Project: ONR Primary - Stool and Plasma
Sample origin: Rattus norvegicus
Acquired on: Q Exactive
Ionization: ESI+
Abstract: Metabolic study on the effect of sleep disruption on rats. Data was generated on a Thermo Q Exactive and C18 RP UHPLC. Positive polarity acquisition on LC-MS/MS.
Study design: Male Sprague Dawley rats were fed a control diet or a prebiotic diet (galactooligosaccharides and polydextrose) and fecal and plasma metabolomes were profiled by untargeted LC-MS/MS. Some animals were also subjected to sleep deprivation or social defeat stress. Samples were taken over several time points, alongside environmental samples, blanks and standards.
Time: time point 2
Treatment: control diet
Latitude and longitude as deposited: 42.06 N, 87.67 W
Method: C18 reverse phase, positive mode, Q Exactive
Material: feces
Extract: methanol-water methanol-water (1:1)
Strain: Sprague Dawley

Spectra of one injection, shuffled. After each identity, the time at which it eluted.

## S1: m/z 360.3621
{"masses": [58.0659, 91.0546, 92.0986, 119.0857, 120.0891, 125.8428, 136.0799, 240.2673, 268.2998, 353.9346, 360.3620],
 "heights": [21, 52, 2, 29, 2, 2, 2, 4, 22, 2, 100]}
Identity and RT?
Likely formula C25H46N ([M]+, ion C25H46N+). Class: Benzene and substituted derivatives. (p = 0.96). Observed at 7.7 min.
Peak assignments: 360.3620 C25H46N+ (precursor) | 268.2998 C18H38N+ | 119.0857 C9H11+ | 91.0546 C7H7+ | 58.0659 C3H8N+
Ranked candidates for C25H46N [M]+: (4-ethylphenyl)methyl-dimethyl-tetradecylazanium, CCCCCCCCCCCCCC[N+](C)(C)Cc1ccc(CC)cc1 (0.49) | Cetalkonium, CCCCCCCCCCCCCCCC[N+](C)(C)Cc1ccccc1 (0.13) | not listed (0.38)

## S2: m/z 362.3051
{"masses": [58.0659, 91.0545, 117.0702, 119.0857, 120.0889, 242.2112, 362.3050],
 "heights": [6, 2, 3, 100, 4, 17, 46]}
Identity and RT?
Composition C23H40NO2+; not identified further. (p = 1.00). Observed at 4.9 min.
Peak assignments: 362.3050 C23H40NO2+ (precursor) | 242.2112 C14H28NO2+ | 119.0857 C9H11+ | 58.0659 C3H8N+

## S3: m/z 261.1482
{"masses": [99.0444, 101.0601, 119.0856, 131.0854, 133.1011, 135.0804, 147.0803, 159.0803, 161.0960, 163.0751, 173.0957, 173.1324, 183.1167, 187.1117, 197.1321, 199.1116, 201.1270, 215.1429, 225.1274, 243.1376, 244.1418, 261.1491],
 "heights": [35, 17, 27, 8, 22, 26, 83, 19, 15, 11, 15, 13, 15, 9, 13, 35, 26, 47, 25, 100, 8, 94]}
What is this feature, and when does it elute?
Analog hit: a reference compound | CC1C(=O)OC2C3=C(CO)C(=O)C=CC3(C)CCC12 | [M+H]+ | delta -1.9793 | +CH2 -O. 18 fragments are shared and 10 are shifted. That gives C16H20O3 ([M+H]+). The formula is firmer than the structure. Observed at 5.9 min.
Peak assignments: 261.1491 C16H21O3+ (precursor) | 243.1376 C16H19O2+ | 225.1274 C16H17O+ | 215.1429 C15H19O+ | 201.1270 C14H17O+ | 199.1116 C14H15O+ | 197.1321 C15H17+ | 187.1117 C13H15O+ | 183.1167 C14H15+ | 173.1324 C13H17+ | 173.0957 C12H13O+ | 161.0960 C11H13O+ | 159.0803 C11H11O+ | 147.0803 C10H11O+ | 135.0804 C9H11O+ | 133.1011 C10H13+ | 131.0854 C10H11+ | 119.0856 C9H11+

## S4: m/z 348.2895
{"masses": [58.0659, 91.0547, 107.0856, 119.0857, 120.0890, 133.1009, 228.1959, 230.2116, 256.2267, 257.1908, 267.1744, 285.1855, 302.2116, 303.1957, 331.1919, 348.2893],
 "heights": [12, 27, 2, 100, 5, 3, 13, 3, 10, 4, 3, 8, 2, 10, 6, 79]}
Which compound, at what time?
Composition C22H38NO2+; not identified further. (p = 0.99). Observed at 4.7 min.
Peak assignments: 348.2893 C22H38NO2+ (precursor) | 256.2267 C15H30NO2+ | 228.1959 C13H26NO2+ | 119.0857 C9H11+ | 91.0547 C7H7+ | 58.0659 C3H8N+

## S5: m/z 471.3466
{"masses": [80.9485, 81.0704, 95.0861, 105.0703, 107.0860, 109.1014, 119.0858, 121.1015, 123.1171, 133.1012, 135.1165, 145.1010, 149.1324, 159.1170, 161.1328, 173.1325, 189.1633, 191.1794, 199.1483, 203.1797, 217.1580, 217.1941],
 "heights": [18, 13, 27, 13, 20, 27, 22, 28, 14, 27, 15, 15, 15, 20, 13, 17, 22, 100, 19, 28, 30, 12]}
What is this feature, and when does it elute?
Likely formula C30H46O4 ([M+H]+, ion C30H47O4+). Class: Prenol lipids. (p = 0.91). Observed at 5.5 min.
Peak assignments: 217.1580 C15H21O+ | 203.1797 C15H23+ | 199.1483 C15H19+ | 191.1794 C14H23+ | 189.1633 C14H21+ | 173.1325 C13H17+ | 161.1328 C12H17+ | 159.1170 C12H15+ | 149.1324 C11H17+ | 145.1010 C11H13+ | 135.1165 C10H15+ | 133.1012 C10H13+ | 123.1171 C9H15+ | 121.1015 C9H13+ | 119.0858 C9H11+ | 109.1014 C8H13+ | 107.0860 C8H11+ | 105.0703 C8H9+ | 95.0861 C7H11+ | 81.0704 C6H9+

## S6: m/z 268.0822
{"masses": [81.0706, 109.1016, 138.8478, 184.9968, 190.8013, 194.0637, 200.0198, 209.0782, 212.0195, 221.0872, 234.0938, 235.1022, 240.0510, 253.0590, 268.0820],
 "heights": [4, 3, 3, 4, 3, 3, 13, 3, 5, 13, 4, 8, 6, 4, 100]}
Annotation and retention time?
Formula C13H17NOS2 ([M+H]+), rings plus double bonds: 6. No structure assigned. Observed at 5.8 min.
Peak assignments: 268.0820 C13H18NOS2+ (precursor) | 253.0590 C12H15NOS2+• | 240.0510 C11H14NOS2+ | 235.1022 C13H17NOS+• | 221.0872 C12H15NOS+• | 212.0195 C9H10NOS2+ | 200.0198 C8H10NOS2+ | 194.0637 C10H12NOS+ | 184.9968 C7H7NOS2+• | 109.1016 C8H13+ | 81.0706 C6H9+

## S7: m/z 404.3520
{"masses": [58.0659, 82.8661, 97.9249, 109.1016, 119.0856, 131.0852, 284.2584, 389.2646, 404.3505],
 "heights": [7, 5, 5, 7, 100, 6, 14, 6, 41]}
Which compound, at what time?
Composition C26H46NO2+; not identified further. (p = 0.94). Observed at 6.2 min.
Peak assignments: 404.3505 C26H46NO2+ (precursor) | 284.2584 C17H34NO2+ | 131.0852 C10H11+ | 119.0856 C9H11+ | 109.1016 C8H13+ | 58.0659 C3H8N+

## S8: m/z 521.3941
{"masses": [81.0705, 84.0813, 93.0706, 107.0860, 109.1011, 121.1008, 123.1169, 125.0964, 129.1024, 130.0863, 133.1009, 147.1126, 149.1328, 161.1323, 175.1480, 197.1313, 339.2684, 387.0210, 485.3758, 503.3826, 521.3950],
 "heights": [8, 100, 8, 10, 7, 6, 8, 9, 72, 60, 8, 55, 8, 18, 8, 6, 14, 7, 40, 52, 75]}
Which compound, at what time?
Likely formula C30H52N2O5 ([M+H]+, ion C30H53N2O5+). Class: Steroids and steroid derivatives. (p = 0.96). Observed at 4.0 min.
Peak assignments: 521.3950 C30H53N2O5+ (precursor) | 175.1480 C13H19+ | 161.1323 C12H17+ | 149.1328 C11H17+ | 147.1126 C6H15N2O2+ | 133.1009 C10H13+ | 130.0863 C6H12NO2+ | 129.1024 C6H13N2O+ | 125.0964 C8H13O+ | 123.1169 C9H15+ | 121.1008 C9H13+ | 109.1011 C8H13+ | 107.0860 C8H11+ | 93.0706 C7H9+ | 84.0813 C5H10N+ | 81.0705 C6H9+

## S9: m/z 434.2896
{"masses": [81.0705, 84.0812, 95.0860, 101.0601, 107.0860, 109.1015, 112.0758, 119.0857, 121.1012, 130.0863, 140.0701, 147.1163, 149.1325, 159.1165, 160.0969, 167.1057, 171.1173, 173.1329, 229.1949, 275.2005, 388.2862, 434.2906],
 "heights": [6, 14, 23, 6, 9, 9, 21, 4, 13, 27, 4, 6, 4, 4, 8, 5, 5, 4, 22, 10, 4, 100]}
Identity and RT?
Composition C25H40NO5+; not identified further. (p = 0.99). Observed at 4.4 min.
Peak assignments: 434.2906 C25H40NO5+ (precursor) | 275.2005 C18H27O2+ | 229.1949 C17H25+ | 173.1329 C13H17+ | 171.1173 C13H15+ | 160.0969 C7H14NO3+ | 159.1165 C12H15+ | 149.1325 C11H17+ | 147.1163 C11H15+ | 140.0701 C7H10NO2+ | 130.0863 C6H12NO2+ | 121.1012 C9H13+ | 119.0857 C9H11+ | 112.0758 C6H10NO+ | 109.1015 C8H13+ | 107.0860 C8H11+ | 101.0601 C5H9O2+ | 95.0860 C7H11+ | 84.0812 C5H10N+ | 81.0705 C6H9+

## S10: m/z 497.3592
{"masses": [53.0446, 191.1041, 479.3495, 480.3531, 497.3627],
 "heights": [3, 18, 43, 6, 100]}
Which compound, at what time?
Likely formula C30H50O4 ([M+Na]+, ion C30H50NaO4+). Class: Prenol lipids. (p = 0.97). Observed at 7.5 min.
Peak assignments: 497.3627 C30H50NaO4+ (precursor) | 479.3495 C30H48NaO3+ | 191.1041 C10H16NaO2+

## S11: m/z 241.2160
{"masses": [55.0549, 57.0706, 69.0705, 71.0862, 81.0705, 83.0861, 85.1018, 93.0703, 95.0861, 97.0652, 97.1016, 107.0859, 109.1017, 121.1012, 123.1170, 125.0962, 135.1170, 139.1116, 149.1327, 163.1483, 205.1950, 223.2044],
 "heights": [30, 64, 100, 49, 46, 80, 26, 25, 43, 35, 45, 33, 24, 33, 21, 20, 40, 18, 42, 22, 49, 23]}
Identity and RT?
Composition C15H29O2+; not identified further. (p = 1.00). Observed at 6.9 min.
Peak assignments: 205.1950 C15H25+ | 163.1483 C12H19+ | 139.1116 C9H15O+ | 125.0962 C8H13O+ | 123.1170 C9H15+ | 121.1012 C9H13+ | 109.1017 C8H13+ | 107.0859 C8H11+ | 97.1016 C7H13+ | 97.0652 C6H9O+ | 95.0861 C7H11+ | 93.0703 C7H9+ | 85.1018 C6H13+ | 83.0861 C6H11+ | 81.0705 C6H9+ | 71.0862 C5H11+ | 69.0705 C5H9+ | 57.0706 C4H9+ | 55.0549 C4H7+

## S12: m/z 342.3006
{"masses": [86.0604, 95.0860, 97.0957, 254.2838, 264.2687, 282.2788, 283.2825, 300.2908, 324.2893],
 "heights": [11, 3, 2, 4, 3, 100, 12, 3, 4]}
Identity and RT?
Composition C20H40NO3+; not identified further. (p = 1.00). Observed at 7.5 min.
Peak assignments: 324.2893 C20H38NO2+ | 282.2788 C18H36NO+ | 86.0604 C4H8NO+
Ranked candidates: CCCCCCCCCCCCCCCC(=O)C(CO)NC(C)=O as [M+H]+ (in silico) (0.16) | [(2S,3S,4R)-2-amino-3,4-dihydroxyoctadecyl] acetate, CCCCCCCCCCCCCCC(O)C(O)C(N)COC(C)=O as [M+H-H2O]+ (0.04) | not listed (0.80)

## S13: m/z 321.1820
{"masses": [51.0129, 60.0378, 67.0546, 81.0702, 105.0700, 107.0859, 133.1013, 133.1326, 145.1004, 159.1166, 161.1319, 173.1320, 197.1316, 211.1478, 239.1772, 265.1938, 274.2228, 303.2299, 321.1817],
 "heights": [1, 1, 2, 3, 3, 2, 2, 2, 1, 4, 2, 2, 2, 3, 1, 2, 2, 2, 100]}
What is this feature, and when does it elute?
Composition C20H26NaO2+; not identified further. This ion alone may not settle the call. (p = 0.97). Observed at 5.9 min.
Peak assignments: 321.1817 C20H26NaO2+ (precursor) | 211.1478 C16H19+ | 173.1320 C13H17+ | 161.1319 C12H17+ | 159.1166 C12H15+ | 145.1004 C11H13+ | 133.1013 C10H13+ | 107.0859 C8H11+ | 105.0700 C8H9+ | 81.0702 C6H9+ | 67.0546 C5H7+

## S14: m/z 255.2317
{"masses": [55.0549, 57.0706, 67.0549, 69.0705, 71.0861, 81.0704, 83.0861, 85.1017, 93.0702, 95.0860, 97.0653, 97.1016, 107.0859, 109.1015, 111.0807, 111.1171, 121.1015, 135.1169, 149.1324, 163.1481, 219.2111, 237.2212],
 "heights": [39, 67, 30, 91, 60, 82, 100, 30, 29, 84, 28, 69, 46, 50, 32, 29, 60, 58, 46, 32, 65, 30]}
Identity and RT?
Composition C16H31O2+; not identified further. Class: Fatty Acyls. (p = 1.00). Observed at 6.2 min.
Peak assignments: 237.2212 C16H29O+ | 219.2111 C16H27+ | 135.1169 C10H15+ | 121.1015 C9H13+ | 111.1171 C8H15+ | 111.0807 C7H11O+ | 109.1015 C8H13+ | 107.0859 C8H11+ | 97.1016 C7H13+ | 97.0653 C6H9O+ | 95.0860 C7H11+ | 93.0702 C7H9+ | 85.1017 C6H13+ | 83.0861 C6H11+ | 81.0704 C6H9+ | 71.0861 C5H11+ | 69.0705 C5H9+ | 67.0549 C5H7+ | 57.0706 C4H9+ | 55.0549 C4H7+

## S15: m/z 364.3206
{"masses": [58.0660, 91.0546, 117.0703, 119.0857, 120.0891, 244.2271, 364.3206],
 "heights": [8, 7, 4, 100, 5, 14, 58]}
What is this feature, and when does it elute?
Composition C23H42NO2+; not identified further. Class: Benzene and substituted derivatives. (p = 1.00). Observed at 4.2 min.
Peak assignments: 364.3206 C23H42NO2+ (precursor) | 244.2271 C14H30NO2+ | 119.0857 C9H11+ | 91.0546 C7H7+ | 58.0660 C3H8N+

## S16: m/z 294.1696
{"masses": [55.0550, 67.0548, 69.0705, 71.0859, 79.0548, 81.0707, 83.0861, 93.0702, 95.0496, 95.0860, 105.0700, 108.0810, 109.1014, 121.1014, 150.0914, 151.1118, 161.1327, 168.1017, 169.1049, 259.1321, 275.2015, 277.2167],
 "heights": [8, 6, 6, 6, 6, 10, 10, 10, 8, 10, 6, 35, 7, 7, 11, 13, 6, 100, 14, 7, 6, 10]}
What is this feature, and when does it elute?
Composition C16H24NO4+; not identified further. (p = 1.00). Observed at 5.0 min.
Peak assignments: 259.1321 C16H19O3+ | 168.1017 C9H14NO2+ | 161.1327 C12H17+ | 151.1118 C10H15O+ | 150.0914 C9H12NO+ | 121.1014 C9H13+ | 109.1014 C8H13+ | 105.0700 C8H9+ | 95.0860 C7H11+ | 95.0496 C6H7O+ | 93.0702 C7H9+ | 83.0861 C6H11+ | 81.0707 C6H9+ | 79.0548 C6H7+ | 71.0859 C5H11+ | 69.0705 C5H9+ | 67.0548 C5H7+ | 55.0550 C4H7+

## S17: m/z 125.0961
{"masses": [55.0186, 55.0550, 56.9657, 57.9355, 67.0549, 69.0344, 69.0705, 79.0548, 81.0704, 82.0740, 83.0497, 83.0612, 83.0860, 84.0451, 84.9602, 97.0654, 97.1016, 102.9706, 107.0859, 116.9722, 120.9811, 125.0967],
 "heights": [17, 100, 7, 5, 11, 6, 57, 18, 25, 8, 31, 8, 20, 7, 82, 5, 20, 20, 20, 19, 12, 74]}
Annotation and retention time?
Composition C8H13O+; not identified further. (p = 1.00). Observed at 7.0 min.
Peak assignments: 125.0967 C8H13O+ (precursor) | 107.0859 C8H11+ | 97.1016 C7H13+ | 97.0654 C6H9O+ | 83.0860 C6H11+ | 83.0497 C5H7O+ | 81.0704 C6H9+ | 79.0548 C6H7+ | 69.0705 C5H9+ | 69.0344 C4H5O+ | 67.0549 C5H7+ | 55.0550 C4H7+ | 55.0186 C3H3O+

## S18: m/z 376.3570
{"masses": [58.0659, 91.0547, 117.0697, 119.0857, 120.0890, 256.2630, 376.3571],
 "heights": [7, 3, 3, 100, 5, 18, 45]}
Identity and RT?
Composition C25H46NO+; not identified further. Class: Benzene and substituted derivatives. (p = 0.99). Observed at 5.5 min.
Peak assignments: 376.3571 C25H46NO+ (precursor) | 256.2630 C16H34NO+ | 119.0857 C9H11+ | 58.0659 C3H8N+
Ranked candidates for C25H46NO [M]+: CCc1ccc(C[N+](C)(C)CCCCCCCCCCCCCCO)cc1 (in silico) (0.12) | not listed (0.88)

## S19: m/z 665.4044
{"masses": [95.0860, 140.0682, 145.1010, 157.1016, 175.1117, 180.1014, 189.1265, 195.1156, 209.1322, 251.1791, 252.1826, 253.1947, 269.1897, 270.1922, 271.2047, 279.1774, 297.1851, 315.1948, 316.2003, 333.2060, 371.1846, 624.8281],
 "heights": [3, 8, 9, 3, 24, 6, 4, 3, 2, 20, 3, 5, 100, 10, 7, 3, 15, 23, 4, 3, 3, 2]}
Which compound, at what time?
Composition C40H57O8+; not identified further. (p = 0.94). Observed at 4.0 min.
Peak assignments: 315.1948 C20H27O3+ | 297.1851 C20H25O2+ | 269.1897 C19H25O+ | 253.1947 C19H25+ | 251.1791 C19H23+ | 175.1117 C12H15O+ | 145.1010 C11H13+

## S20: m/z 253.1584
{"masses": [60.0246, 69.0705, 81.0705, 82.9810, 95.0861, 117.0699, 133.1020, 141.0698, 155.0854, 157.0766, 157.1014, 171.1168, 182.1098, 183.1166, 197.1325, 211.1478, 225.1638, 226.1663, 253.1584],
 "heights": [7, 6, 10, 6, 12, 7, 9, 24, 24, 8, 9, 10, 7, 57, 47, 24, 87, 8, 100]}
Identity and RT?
Best ion formula, uncertain: C18H21O+. (p = 0.90). Observed at 6.1 min.
Peak assignments: 253.1584 C18H21O+ (precursor) | 225.1638 C17H21+ | 211.1478 C16H19+ | 197.1325 C15H17+ | 183.1166 C14H15+ | 171.1168 C13H15+ | 157.1014 C12H13+ | 155.0854 C12H11+ | 141.0698 C11H9+ | 133.1020 C10H13+ | 117.0699 C9H9+ | 95.0861 C7H11+ | 81.0705 C6H9+ | 69.0705 C5H9+

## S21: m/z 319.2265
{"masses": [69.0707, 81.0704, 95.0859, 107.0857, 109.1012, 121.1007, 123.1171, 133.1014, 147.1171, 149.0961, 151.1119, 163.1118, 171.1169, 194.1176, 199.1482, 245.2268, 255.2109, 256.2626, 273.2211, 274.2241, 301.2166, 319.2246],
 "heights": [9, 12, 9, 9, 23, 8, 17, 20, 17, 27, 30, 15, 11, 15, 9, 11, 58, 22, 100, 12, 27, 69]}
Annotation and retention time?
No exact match. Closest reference: 7-hydroxy-1,4a-dimethyl-9-oxo-7-propan-2-yl-2,3,4,4b,5,6,10,10a-octahydrophenanthrene-1-carboxylic acid, CC(C)C1(O)C=C2C(=O)CC3C(C)(C(=O)O)CCCC3(C)C2CC1 ([M+H-H2O]+ 317.2111), shifted by +2.0157 (+H2). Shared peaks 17, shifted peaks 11. That gives C20H31O3+. Treat the relationship as a lead only. Observed at 5.0 min.
Peak assignments: 319.2246 C20H31O3+ (precursor) | 301.2166 C20H29O2+ | 273.2211 C19H29O+ | 255.2109 C19H27+ | 245.2268 C18H29+ | 199.1482 C15H19+ | 163.1118 C11H15O+ | 151.1119 C10H15O+ | 149.0961 C10H13O+ | 147.1171 C11H15+ | 133.1014 C10H13+ | 123.1171 C9H15+ | 121.1007 C9H13+ | 109.1012 C8H13+ | 107.0857 C8H11+ | 95.0859 C7H11+ | 81.0704 C6H9+
